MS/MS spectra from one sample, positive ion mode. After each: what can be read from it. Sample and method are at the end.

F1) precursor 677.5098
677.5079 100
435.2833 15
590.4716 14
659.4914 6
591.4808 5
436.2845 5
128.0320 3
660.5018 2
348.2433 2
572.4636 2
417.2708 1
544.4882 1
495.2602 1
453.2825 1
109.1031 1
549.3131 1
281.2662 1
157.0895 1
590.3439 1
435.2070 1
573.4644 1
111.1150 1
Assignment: Ion C37H70N2NaO7+, likely [M+Na]+ of C37H70N2O7; structure open. tR 16.0 min.
Fragment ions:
- 677.5079 = C37H70N2NaO7+ precursor
- 660.5018 = C37H69N2NaO6+•
- 573.4644 = C35H61N2O4+
- 572.4636 = C34H63NNaO4+
- 435.2833 = C22H40N2NaO5+
- 417.2708 = C22H38N2NaO4+
- 128.0320 = C3H7NNaO3+
Ranked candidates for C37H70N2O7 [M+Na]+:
- CC(C)CCCCCCCCCCCC(=O)OC(CCCCCCCCCCCC(C)C)CC(=O)NCC(=O)NC(CO)C(=O)O (0.48)
- NAGlySer 15:0/17:0, CCCCCCCCCCCCCCC(=O)OC(CCCCCCCC)CCCCCCCC(=O)NCC(=O)NC(CO)C(=O)O (0.07)
- CCCC(C)CCCCCCCCCC(CC(=O)NCC(=O)NC(CO)C(=O)O)OC(=O)CCCCCCCCCCCC(C)C (0.05)
- something else (0.40)

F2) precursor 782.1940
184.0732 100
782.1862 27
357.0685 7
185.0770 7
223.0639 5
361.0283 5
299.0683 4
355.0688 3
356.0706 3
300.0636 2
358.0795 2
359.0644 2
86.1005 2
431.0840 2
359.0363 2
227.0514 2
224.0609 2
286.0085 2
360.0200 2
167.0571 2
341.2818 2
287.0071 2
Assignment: Not annotated. tR 15.4 min.

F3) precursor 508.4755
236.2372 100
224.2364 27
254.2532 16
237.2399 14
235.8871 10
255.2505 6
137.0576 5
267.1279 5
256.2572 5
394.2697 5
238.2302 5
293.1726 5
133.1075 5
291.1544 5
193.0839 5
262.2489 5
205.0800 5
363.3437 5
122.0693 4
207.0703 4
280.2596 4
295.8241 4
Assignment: Ion formula C32H62NO3+; adduct and structure open. This ion alone may not settle the call. tR 15.2 min.
Fragment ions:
- 236.2372 = C16H30N+
- 224.2364 = C15H30N+

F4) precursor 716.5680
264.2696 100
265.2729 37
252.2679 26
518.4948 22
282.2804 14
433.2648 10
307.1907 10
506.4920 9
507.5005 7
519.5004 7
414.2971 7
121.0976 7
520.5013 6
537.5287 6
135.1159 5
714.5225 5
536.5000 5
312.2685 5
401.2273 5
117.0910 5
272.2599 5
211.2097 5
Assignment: Ion C40H78NO9+, likely [M+H]+ of C40H77NO9; structure open. tR 14.8 min.
Fragment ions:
- 518.4948 = C34H64NO2+
- 506.4920 = C33H64NO2+
- 312.2685 = C22H34N+
- 307.1907 = C18H27O4+
- 282.2804 = C18H36NO+
- 272.2599 = C16H34NO2+
- 264.2696 = C18H34N+
- 252.2679 = C17H34N+
- 117.0910 = C6H13O2+

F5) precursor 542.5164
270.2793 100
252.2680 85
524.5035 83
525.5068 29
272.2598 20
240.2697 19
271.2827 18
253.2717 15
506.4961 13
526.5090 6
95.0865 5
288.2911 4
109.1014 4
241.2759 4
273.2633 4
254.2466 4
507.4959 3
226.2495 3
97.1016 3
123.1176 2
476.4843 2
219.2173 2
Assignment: Ion C33H68NO4+, likely [M+H]+ of C33H67NO4; structure open. tR 16.1 min.
Fragment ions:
- 524.5035 = C33H66NO3+ loss of H2O
- 506.4961 = C33H64NO2+ loss of 2 H2O
- 288.2911 = C17H38NO2+
- 272.2598 = C16H34NO2+
- 270.2793 = C17H36NO+
- 252.2680 = C17H34N+
- 240.2697 = C16H34N+
- 109.1014 = C8H13+
- 95.0865 = C7H11+

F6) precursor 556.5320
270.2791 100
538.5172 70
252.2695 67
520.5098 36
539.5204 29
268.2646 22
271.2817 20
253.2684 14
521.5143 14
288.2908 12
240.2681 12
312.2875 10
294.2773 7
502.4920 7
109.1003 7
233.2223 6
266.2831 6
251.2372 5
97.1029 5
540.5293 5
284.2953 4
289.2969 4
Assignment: Ion C34H70NO4+, likely [M+H]+ of C34H69NO4; structure open. tR 15.9 min.
Fragment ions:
- 538.5172 = C34H68NO3+ loss of H2O
- 520.5098 = C34H66NO2+ loss of 2 H2O
- 288.2908 = C17H38NO2+
- 284.2953 = C18H38NO+
- 270.2791 = C17H36NO+
- 268.2646 = C17H34NO+
- 266.2831 = C18H36N+
- 252.2695 = C17H34N+
- 251.2372 = C17H31O+
- 240.2681 = C16H34N+
- 109.1003 = C8H13+

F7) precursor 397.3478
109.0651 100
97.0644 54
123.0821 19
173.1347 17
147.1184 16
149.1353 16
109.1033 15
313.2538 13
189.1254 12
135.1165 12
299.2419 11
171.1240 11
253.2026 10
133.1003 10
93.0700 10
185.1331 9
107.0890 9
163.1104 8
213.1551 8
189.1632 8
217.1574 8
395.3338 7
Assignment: Ion formula C28H45O+; adduct and structure open. Likely class: Steroids and steroid derivatives. tR 15.4 min.
Fragment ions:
- 313.2538 = C22H33O+ loss of C6H12
- 189.1632 = C14H21+
- 185.1331 = C14H17+
- 135.1165 = C10H15+
- 133.1003 = C10H13+
- 109.0651 = C7H9O+
- 97.0644 = C6H9O+
- 93.0700 = C7H9+
Ranked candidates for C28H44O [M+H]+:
- C=CC(C)CCCC(C)C1CCC2C3CCC4=CC(=O)CCC4(C)C3CCC12C (0.14)
- CC(C)=C(C)CCC(C)C1CCC2C3CCC4=CC(=O)CCC4(C)C3CCC12C (0.10)
- CCC(C=CCC1CCC2C3CCC4=CC(=O)CCC4(C)C3CCC12C)C(C)C (0.09)
- C=C(C)C(C)CCC(C)C1CCC2C3CCC4=CC(=O)CCC4(C)C3CCC12C (0.08)
- Ergosta-4,24(28)-dien-3-one, C=C(CCC(C)C1CCC2C3CCC4=CC(=O)CCC4(C)C3CCC12C)C(C)C (0.07)
- something else (0.52)

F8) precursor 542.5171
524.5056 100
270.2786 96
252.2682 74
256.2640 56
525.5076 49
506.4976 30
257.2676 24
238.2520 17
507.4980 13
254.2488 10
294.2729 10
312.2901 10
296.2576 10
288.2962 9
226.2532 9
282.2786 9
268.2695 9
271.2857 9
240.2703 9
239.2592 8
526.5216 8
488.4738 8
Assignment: Ion C33H68NO4+, likely [M+H]+ of C33H67NO4; structure open. tR 15.4 min.
Fragment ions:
- 524.5056 = C33H66NO3+ loss of H2O
- 312.2901 = C19H38NO2+
- 296.2576 = C18H34NO2+
- 282.2786 = C18H36NO+
- 270.2786 = C17H36NO+
- 256.2640 = C16H34NO+
- 254.2488 = C16H32NO+
- 252.2682 = C17H34N+
- 238.2520 = C16H32N+
- 226.2532 = C15H32N+

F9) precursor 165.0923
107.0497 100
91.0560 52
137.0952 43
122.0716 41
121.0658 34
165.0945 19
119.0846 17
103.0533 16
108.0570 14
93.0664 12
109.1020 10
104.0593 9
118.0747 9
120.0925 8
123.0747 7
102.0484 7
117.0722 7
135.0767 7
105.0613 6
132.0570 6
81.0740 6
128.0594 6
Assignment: Ion C10H13O2+, likely [M+H]+ of C10H12O2; structure open. tR 13.0 min.
Fragment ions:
- 137.0952 = C9H13O+ loss of CO
- 121.0658 = C8H9O+ loss of C2H4O
- 119.0846 = C9H11+ loss of CH2O2
- 109.1020 = C8H13+ loss of C2O2
- 108.0570 = C7H8O+•
- 107.0497 = C7H7O+ loss of C3H6O
- 103.0533 = C8H7+ loss of C2H6O2

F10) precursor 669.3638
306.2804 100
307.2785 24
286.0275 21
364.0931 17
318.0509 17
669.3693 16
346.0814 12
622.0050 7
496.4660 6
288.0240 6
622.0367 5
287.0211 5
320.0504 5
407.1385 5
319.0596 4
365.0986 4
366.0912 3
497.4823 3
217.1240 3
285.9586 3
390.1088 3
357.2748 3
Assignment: No annotation. tR 12.9 min.

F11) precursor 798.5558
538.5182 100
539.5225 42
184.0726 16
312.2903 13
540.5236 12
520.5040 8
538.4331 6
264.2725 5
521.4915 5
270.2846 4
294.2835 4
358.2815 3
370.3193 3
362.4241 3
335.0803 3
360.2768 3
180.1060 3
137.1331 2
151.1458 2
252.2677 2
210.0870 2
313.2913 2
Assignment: Ion C40H81NO12P+, likely [M+H]+ of C40H80NO12P; structure open. tR 13.3 min.
Fragment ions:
- 538.5182 = C34H68NO3+
- 538.4331 = C28H60NO8+
- 521.4915 = C34H65O3+
- 312.2903 = C19H38NO2+
- 184.0726 = C5H15NO4P+

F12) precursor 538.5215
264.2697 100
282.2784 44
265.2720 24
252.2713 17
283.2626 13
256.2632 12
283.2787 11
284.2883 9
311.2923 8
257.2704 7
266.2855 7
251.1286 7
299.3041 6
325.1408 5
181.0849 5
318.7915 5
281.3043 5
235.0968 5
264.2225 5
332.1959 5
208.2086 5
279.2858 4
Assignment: [M+H]+ of Cer 18:1;O2/16:0, C34H67NO3 (rule-based lipid annotation). tR 16.9 min.
Fragment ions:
- 283.2626 = C18H35O2+
- 282.2784 = C18H36NO+
- 266.2855 = C18H36N+
- 264.2697 = C18H34N+
- 256.2632 = C16H34NO+

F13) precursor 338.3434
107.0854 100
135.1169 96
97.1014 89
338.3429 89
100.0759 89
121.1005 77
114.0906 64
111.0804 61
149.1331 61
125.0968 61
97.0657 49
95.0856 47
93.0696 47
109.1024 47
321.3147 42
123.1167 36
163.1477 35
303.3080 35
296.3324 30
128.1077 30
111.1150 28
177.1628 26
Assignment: Ion formula C22H44NO+; adduct and structure open. Likely class: Fatty Acyls. tR 13.7 min.
Fragment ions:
- 338.3429 = C22H44NO+ precursor
- 321.3147 = C22H41O+ loss of NH3
- 296.3324 = C20H42N+ loss of C2H2O
- 177.1628 = C13H21+
- 163.1477 = C12H19+
- 149.1331 = C11H17+
- 135.1169 = C10H15+
- 128.1077 = C7H14NO+
- 125.0968 = C8H13O+
- 123.1167 = C9H15+
- 121.1005 = C9H13+
- 114.0906 = C6H12NO+
- 111.0804 = C7H11O+
- 107.0854 = C8H11+
- 100.0759 = C5H10NO+
- 97.1014 = C7H13+
- 97.0657 = C6H9O+
- 95.0856 = C7H11+
- 93.0696 = C7H9+

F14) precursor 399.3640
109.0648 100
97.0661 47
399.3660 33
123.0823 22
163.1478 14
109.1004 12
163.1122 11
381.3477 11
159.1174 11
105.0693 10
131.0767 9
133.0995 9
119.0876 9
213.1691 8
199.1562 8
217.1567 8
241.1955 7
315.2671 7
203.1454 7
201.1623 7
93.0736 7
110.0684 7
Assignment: Ion formula C28H47O+; adduct and structure open. tR 16.4 min.
Fragment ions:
- 399.3660 = C28H47O+ precursor
- 315.2671 = C22H35O+ loss of C6H12
- 241.1955 = C18H25+
- 163.1478 = C12H19+
- 163.1122 = C11H15O+
- 159.1174 = C12H15+
- 109.1004 = C8H13+
- 109.0648 = C7H9O+
- 105.0693 = C8H9+
Ranked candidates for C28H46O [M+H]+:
- CCC(C)CCCC(C)C1CCC2C3CCC4=CC(=O)CCC4(C)C3CCC12C (0.23)
- campest-4-en-3-one, CC(C)C(C)CCC(C)C1CCC2C3CCC4=CC(=O)CCC4(C)C3CCC12C (0.13)
- CC(C)CCCC(C)C1CCC2C3C(C)CC4=CC(=O)CCC4(C)C3CCC12C (0.03)
- something else (0.61)

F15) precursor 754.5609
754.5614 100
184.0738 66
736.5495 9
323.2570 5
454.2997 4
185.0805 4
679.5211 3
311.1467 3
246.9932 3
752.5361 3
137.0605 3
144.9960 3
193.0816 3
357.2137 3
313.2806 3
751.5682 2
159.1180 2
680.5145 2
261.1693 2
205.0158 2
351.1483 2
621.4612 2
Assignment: Unknown. tR 13.8 min.

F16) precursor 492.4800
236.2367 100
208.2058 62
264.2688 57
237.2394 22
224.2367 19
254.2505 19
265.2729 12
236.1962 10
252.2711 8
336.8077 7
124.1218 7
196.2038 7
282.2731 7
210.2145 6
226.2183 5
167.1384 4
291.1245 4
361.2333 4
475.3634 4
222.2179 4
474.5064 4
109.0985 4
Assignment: Lipid: Cer 32:1;O2 (C32H63NO3, [M+H-H2O]+). tR 15.9 min.
Fragment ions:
- 264.2688 = C18H34N+
- 236.2367 = C16H30N+
- 224.2367 = C15H30N+
- 208.2058 = C14H26N+

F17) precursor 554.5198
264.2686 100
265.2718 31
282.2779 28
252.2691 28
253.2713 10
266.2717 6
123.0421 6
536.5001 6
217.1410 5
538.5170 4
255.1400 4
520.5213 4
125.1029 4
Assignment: Ion C34H68NO4+, likely [M+H]+ of C34H67NO4; structure open. tR 15.8 min.
Fragment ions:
- 282.2779 = C18H36NO+
- 264.2686 = C18H34N+
- 252.2691 = C17H34N+

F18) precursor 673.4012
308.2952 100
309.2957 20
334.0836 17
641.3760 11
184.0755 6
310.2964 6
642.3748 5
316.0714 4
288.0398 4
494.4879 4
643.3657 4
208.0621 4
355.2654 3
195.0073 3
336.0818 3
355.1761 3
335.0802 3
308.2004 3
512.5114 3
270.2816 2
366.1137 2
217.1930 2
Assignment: No annotation. tR 14.3 min.

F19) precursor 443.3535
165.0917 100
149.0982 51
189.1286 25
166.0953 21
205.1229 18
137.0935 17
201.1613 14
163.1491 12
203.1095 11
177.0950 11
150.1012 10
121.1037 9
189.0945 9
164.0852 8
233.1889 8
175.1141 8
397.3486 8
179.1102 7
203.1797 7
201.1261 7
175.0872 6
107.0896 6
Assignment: Ion formula C29H47O3+; adduct and structure open. Likely class: Prenol lipids. tR 12.2 min.
Fragment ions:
- 397.3486 = C28H45O+ loss of CH2O2
- 233.1889 = C16H25O+
- 205.1229 = C13H17O2+
- 203.1797 = C15H23+
- 189.1286 = C13H17O+
- 165.0917 = C10H13O2+
- 163.1491 = C12H19+

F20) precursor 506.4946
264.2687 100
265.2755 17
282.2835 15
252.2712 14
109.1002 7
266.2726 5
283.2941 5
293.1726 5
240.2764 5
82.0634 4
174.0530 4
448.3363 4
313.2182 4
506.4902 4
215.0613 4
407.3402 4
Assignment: Lipid: Cer 18:1;O2/15:0 (C33H65NO3, [M+H-H2O]+). tR 16.3 min.
Fragment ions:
- 506.4902 = C33H64NO2+ precursor
- 264.2687 = C18H34N+

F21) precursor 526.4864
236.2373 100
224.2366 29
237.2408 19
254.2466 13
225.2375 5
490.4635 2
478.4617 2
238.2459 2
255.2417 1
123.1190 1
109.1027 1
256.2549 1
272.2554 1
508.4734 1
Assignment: Ion formula C32H64NO4+; adduct and structure open. tR 15.2 min.
Fragment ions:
- 254.2466 = C16H32NO+
- 236.2373 = C16H30N+
- 224.2366 = C15H30N+

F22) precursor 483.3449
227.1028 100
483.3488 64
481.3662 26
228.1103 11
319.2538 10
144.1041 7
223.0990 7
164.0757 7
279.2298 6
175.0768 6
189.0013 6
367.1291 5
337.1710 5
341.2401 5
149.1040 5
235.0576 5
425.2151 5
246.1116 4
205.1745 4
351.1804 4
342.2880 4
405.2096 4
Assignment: Unknown. tR 12.2 min.

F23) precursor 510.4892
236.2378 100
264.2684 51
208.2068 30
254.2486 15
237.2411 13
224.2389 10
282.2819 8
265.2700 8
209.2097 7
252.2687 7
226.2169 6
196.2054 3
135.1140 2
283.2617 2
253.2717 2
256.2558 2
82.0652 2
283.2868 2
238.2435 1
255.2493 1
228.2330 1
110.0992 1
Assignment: Fragments are those of a ceramide. Mass fits Cer 32:1;O2, C32H63NO3, as [M+H]+. tR 15.9 min.
Fragment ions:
- 264.2684 = C18H34N+
- 254.2486 = C16H32NO+
- 252.2687 = C17H34N+
- 236.2378 = C16H30N+
- 226.2169 = C14H28NO+
- 208.2068 = C14H26N+

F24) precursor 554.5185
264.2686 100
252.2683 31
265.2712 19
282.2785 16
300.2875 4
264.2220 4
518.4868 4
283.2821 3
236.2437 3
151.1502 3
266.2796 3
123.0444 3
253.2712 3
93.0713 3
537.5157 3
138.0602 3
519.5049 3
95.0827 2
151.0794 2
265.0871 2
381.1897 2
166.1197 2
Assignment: Ion C34H68NO4+, likely [M+H]+ of C34H67NO4; structure open. tR 16.3 min.
Fragment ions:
- 282.2785 = C18H36NO+
- 264.2686 = C18H34N+
- 252.2683 = C17H34N+

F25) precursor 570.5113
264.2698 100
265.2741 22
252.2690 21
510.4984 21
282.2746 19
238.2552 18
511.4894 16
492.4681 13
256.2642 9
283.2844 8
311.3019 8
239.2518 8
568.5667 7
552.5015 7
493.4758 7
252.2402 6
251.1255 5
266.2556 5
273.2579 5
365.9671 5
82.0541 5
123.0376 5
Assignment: Ion formula C34H68NO5+; adduct and structure open. tR 16.1 min.
Fragment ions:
- 552.5015 = C34H66NO4+ loss of H2O
- 273.2579 = C20H33+
- 264.2698 = C18H34N+
- 256.2642 = C16H34NO+
- 252.2690 = C17H34N+

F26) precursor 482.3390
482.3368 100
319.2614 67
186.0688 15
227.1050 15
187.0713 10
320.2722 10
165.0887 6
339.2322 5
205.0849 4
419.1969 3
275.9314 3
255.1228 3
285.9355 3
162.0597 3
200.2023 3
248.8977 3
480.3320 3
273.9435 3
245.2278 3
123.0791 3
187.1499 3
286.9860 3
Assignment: Unassigned. tR 12.2 min.

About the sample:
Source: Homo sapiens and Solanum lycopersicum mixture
Acquired on: maXis
Material: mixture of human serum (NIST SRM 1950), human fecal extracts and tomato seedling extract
Serum percent: 0
Extract: 70/30 methanol/water, SPE Oasis HLB
Project: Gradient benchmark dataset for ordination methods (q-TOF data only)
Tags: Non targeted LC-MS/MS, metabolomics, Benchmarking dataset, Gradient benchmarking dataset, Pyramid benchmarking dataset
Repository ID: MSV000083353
